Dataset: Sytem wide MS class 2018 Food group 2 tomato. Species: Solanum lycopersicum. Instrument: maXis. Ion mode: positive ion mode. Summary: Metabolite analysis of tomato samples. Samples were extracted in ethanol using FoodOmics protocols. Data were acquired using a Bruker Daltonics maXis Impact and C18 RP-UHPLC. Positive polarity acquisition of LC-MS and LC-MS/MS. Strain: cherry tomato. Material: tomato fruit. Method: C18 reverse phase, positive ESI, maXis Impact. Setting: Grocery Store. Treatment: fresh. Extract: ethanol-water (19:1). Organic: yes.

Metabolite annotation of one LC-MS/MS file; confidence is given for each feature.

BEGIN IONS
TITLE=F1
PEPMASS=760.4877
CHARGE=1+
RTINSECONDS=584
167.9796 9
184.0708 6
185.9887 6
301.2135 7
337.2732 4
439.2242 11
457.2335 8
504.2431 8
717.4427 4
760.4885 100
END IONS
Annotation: Precursor ion composition C43H71NO8P+; no structure assigned.
Peak formulas, by exact mass: m/z 301.2135 C20H29O2+; m/z 337.2732 C21H37O3+; m/z 439.2242 C23H36O6P+; m/z 457.2335 C23H38O7P+; m/z 717.4427 C41H66O8P+ (C2H5N lost); m/z 760.4885 C43H71NO8P+ precursor

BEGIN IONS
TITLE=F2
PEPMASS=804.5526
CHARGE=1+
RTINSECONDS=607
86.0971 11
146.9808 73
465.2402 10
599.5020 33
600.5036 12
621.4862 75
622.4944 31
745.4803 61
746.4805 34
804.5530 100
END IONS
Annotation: The ion is C44H80NNaO8P+.
Peak formulas, by exact mass: m/z 86.0971 C5H12N+; m/z 146.9808 C2H5NaO4P+; m/z 465.2402 C25H38O6P+; m/z 745.4803 C41H71NaO8P+ (C3H9N lost); m/z 804.5530 C44H80NNaO8P+ precursor

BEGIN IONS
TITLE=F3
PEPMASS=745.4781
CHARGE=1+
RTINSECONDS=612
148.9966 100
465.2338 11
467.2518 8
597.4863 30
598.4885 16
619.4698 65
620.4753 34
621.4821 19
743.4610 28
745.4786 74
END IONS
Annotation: C41H71NaO8P+; most likely C41H71O8P as [M+Na]+. No structure assigned.
Ranked candidates for C41H71O8P [M+Na]+: CCC=CCC=CCC=CCCCCCCCC(=O)OC(COC(=O)CCCCCCCC=CCC=CCCCCC)COP(=O)(O)OCC 30%; not listed 70%
Peak formulas, by exact mass: m/z 148.9966 C2H7NaO4P+; m/z 465.2338 C23H39NaO6P+; m/z 621.4821 C39H66NaO4+; m/z 745.4786 C41H71NaO8P+ precursor

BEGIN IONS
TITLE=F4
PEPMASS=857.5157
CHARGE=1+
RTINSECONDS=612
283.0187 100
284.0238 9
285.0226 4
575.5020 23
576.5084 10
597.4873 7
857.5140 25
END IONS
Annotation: C43H79NaO13P+; most likely C43H79O13P as [M+Na]+. No structure assigned.

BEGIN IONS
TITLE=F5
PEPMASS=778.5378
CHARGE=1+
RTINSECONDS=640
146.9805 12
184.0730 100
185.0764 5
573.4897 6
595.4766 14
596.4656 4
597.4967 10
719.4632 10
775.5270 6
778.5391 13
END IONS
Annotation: [M+H]+ of PC 36:6, C44H76NO8P.
Peak formulas, by exact mass: m/z 184.0730 C5H15NO4P+; m/z 719.4632 C41H68O8P+ (C3H9N lost); m/z 778.5391 C44H77NO8P+ precursor

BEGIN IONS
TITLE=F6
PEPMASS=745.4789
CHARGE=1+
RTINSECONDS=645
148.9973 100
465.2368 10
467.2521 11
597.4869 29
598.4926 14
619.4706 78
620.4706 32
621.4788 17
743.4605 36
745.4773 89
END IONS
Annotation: C41H71NaO8P+; most likely C41H71O8P as [M+Na]+. No structure assigned. Likely class: Glycerophospholipids.
Ranked candidates for C41H71O8P [M+Na]+: CCC=CCC=CCC=CCCCCCCCC(=O)OC(COC(=O)CCCCCCCC=CCC=CCCCCC)COP(=O)(O)OCC 30%; not listed 70%
Peak formulas, by exact mass: m/z 148.9973 C2H7NaO4P+; m/z 745.4773 C41H71NaO8P+ precursor

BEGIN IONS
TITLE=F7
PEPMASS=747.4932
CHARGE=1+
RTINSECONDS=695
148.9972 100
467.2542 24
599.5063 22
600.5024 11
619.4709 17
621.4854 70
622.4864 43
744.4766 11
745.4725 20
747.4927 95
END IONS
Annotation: C41H73NaO8P+; most likely C41H73O8P as [M+Na]+. No structure assigned. Likely class: Glycerophospholipids.
Ranked candidates for C41H73O8P [M+Na]+: CCCCCC=CCC=CCCCCCCCC(=O)OCC(COP(=O)(O)OCC)OC(=O)CCCCCCCC=CCC=CCCCCC 30%; CCCC=CCC=CCCCCCCCC(=O)OCC(COP(=O)(O)OCC)OC(=O)CCCCCCCCCC=CCC=CCCCCC 7%; CCCCC=CCC=CCCCCCCCC(=O)OCC(COP(=O)(O)OCC)OC(=O)CCCCCCCC=CCC=CCCCCCC 3%; not listed 60%
Peak formulas, by exact mass: m/z 148.9972 C2H7NaO4P+; m/z 599.5063 C39H67O4+; m/z 747.4927 C41H73NaO8P+ precursor

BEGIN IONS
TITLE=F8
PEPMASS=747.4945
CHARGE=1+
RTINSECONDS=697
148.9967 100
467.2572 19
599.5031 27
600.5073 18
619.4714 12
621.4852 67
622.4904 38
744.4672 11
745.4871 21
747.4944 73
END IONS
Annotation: C41H73NaO8P+; most likely C41H73O8P as [M+Na]+. No structure assigned. Likely class: Glycerophospholipids.
Ranked candidates for C41H73O8P [M+Na]+: CCCCCC=CCC=CCCCCCCCC(=O)OCC(COP(=O)(O)OCC)OC(=O)CCCCCCCC=CCC=CCCCCC 30%; CCCC=CCC=CCCCCCCCC(=O)OCC(COP(=O)(O)OCC)OC(=O)CCCCCCCCCC=CCC=CCCCCC 7%; CCCCC=CCC=CCCCCCCCC(=O)OCC(COP(=O)(O)OCC)OC(=O)CCCCCCCC=CCC=CCCCCCC 3%; not listed 60%
Peak formulas, by exact mass: m/z 148.9967 C2H7NaO4P+

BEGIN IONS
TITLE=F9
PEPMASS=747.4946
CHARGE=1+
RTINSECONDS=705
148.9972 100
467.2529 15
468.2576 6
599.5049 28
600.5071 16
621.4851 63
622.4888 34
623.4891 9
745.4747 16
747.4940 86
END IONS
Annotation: C41H73NaO8P+; most likely C41H73O8P as [M+Na]+. No structure assigned. Likely class: Glycerophospholipids.
Ranked candidates for C41H73O8P [M+Na]+: CCCCCC=CCC=CCCCCCCCC(=O)OCC(COP(=O)(O)OCC)OC(=O)CCCCCCCC=CCC=CCCCCC 30%; CCCC=CCC=CCCCCCCCC(=O)OCC(COP(=O)(O)OCC)OC(=O)CCCCCCCCCC=CCC=CCCCCC 7%; CCCCC=CCC=CCCCCCCCC(=O)OCC(COP(=O)(O)OCC)OC(=O)CCCCCCCC=CCC=CCCCCCC 3%; not listed 60%
Peak formulas, by exact mass: m/z 148.9972 C2H7NaO4P+; m/z 599.5049 C39H67O4+; m/z 747.4940 C41H73NaO8P+ precursor

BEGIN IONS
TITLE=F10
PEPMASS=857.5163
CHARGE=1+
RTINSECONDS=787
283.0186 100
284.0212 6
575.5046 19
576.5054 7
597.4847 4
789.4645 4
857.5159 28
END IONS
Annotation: C43H79NaO13P+; most likely C43H79O13P as [M+Na]+. No structure assigned. Likely class: Glycerophospholipids.
Peak formulas, by exact mass: m/z 575.5046 C37H67O4+; m/z 857.5159 C43H79NaO13P+ precursor
